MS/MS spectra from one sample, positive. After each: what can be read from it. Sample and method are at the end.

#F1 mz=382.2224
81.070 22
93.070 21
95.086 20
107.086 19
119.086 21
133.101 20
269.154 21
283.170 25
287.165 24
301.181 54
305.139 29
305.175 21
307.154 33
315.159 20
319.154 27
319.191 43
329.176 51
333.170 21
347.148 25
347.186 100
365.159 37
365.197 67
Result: Ion C20H32NO6+, likely [M+NH4]+ of C20H28O6; structure open. It comes off at 8.0 min.
Peak assignments: m/z 365.197 C20H29O6+ (NH3 lost); m/z 347.186 C20H27O5+ (H2O + NH3 lost); m/z 333.170 C19H25O5+ (CH7NO lost); m/z 329.176 C20H25O4+ (2 H2O + NH3 lost); m/z 319.191 C19H27O4+ (CH5NO2 lost); m/z 319.154 C18H23O5+ (C2H9NO lost); m/z 315.159 C19H23O4+ (CH9NO2 lost); m/z 307.154 C17H23O5+ (C3H9NO lost); m/z 305.175 C18H25O4+ (C2H7NO2 lost); m/z 305.139 C17H21O5+ (C3H11NO lost); m/z 301.181 C19H25O3+ (CH7NO3 lost); m/z 287.165 C18H23O3+ (C2H9NO3 lost); m/z 283.170 C19H23O2+ (CH9NO4 lost); m/z 269.154 C18H21O2+; m/z 133.101 C10H13+; m/z 119.086 C9H11+; m/z 107.086 C8H11+; m/z 95.086 C7H11+; m/z 93.070 C7H9+; m/z 81.070 C6H9+

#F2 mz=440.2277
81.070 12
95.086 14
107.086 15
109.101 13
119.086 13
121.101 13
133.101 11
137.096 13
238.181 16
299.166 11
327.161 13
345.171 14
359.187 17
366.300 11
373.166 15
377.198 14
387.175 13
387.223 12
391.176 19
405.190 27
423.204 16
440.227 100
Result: The ion is C22H34NO8+. It comes off at 8.0 min.
Peak assignments: m/z 440.227 precursor; m/z 405.190 C22H29O7+ (H2O + NH3 lost); m/z 391.176 C21H27O7+ (CH7NO lost); m/z 238.181 C14H24NO2+; m/z 137.096 C9H13O+; m/z 133.101 C10H13+; m/z 121.101 C9H13+; m/z 119.086 C9H11+; m/z 109.101 C8H13+; m/z 107.086 C8H11+; m/z 95.086 C7H11+; m/z 81.070 C6H9+

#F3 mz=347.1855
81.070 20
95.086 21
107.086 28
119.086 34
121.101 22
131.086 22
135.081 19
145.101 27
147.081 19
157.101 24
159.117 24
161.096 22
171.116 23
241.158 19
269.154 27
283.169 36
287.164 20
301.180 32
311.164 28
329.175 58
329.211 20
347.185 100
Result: The ion is C20H27O5+. It comes off at 8.0 min.
Peak assignments: m/z 347.185 precursor; m/z 329.175 C20H25O4+ (H2O lost); m/z 311.164 C20H23O3+ (2 H2O lost); m/z 301.180 C19H25O3+ (CH2O2 lost); m/z 287.164 C18H23O3+ (C2H4O2 lost); m/z 283.169 C19H23O2+ (CH2O2 + H2O lost); m/z 269.154 C18H21O2+ (C2H6O3 lost); m/z 241.158 C17H21O+; m/z 171.116 C13H15+; m/z 161.096 C11H13O+; m/z 159.117 C12H15+; m/z 157.101 C12H13+; m/z 147.081 C10H11O+; m/z 145.101 C11H13+; m/z 135.081 C9H11O+; m/z 131.086 C10H11+; m/z 121.101 C9H13+; m/z 119.086 C9H11+; m/z 107.086 C8H11+; m/z 95.086 C7H11+; m/z 81.070 C6H9+

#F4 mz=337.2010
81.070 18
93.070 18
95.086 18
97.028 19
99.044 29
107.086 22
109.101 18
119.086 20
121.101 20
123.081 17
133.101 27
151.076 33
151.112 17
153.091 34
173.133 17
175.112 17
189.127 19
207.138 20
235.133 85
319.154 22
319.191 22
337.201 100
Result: The ion is C19H29O5+. It comes off at 8.0 min.
Peak assignments: m/z 337.201 precursor; m/z 319.191 C19H27O4+ (H2O lost); m/z 235.133 C14H19O3+; m/z 207.138 C13H19O2+; m/z 189.127 C13H17O+; m/z 175.112 C12H15O+; m/z 173.133 C13H17+; m/z 153.091 C9H13O2+; m/z 151.112 C10H15O+; m/z 151.076 C9H11O2+; m/z 133.101 C10H13+; m/z 123.081 C8H11O+; m/z 121.101 C9H13+; m/z 119.086 C9H11+; m/z 109.101 C8H13+; m/z 107.086 C8H11+; m/z 99.044 C5H7O2+; m/z 97.028 C5H5O2+; m/z 95.086 C7H11+; m/z 93.070 C7H9+; m/z 81.070 C6H9+

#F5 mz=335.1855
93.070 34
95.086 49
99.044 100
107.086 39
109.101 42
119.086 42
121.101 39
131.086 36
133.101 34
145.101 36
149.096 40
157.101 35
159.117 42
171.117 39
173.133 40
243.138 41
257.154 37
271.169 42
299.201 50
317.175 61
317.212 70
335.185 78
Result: The ion is C19H27O5+. It comes off at 8.1 min.
Peak assignments: m/z 335.185 precursor; m/z 317.175 C19H25O4+ (H2O lost); m/z 271.169 C18H23O2+ (CH2O2 + H2O lost); m/z 257.154 C17H21O2+ (C2H6O3 lost); m/z 243.138 C16H19O2+ (C3H8O3 lost); m/z 173.133 C13H17+; m/z 171.117 C13H15+; m/z 159.117 C12H15+; m/z 157.101 C12H13+; m/z 149.096 C10H13O+; m/z 145.101 C11H13+; m/z 133.101 C10H13+; m/z 131.086 C10H11+; m/z 121.101 C9H13+; m/z 119.086 C9H11+; m/z 109.101 C8H13+; m/z 107.086 C8H11+; m/z 99.044 C5H7O2+; m/z 95.086 C7H11+; m/z 93.070 C7H9+

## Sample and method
Source given for the study: environmental samples
Mass spectrometer: Q Exactive
Study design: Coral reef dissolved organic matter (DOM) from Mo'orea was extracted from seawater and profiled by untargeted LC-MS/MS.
Method: Q Exactive LC-MS/MS, PPL extract
Setting: coral reef, Mo'orea
Material: seawater DOM (PPL extract)
Dataset: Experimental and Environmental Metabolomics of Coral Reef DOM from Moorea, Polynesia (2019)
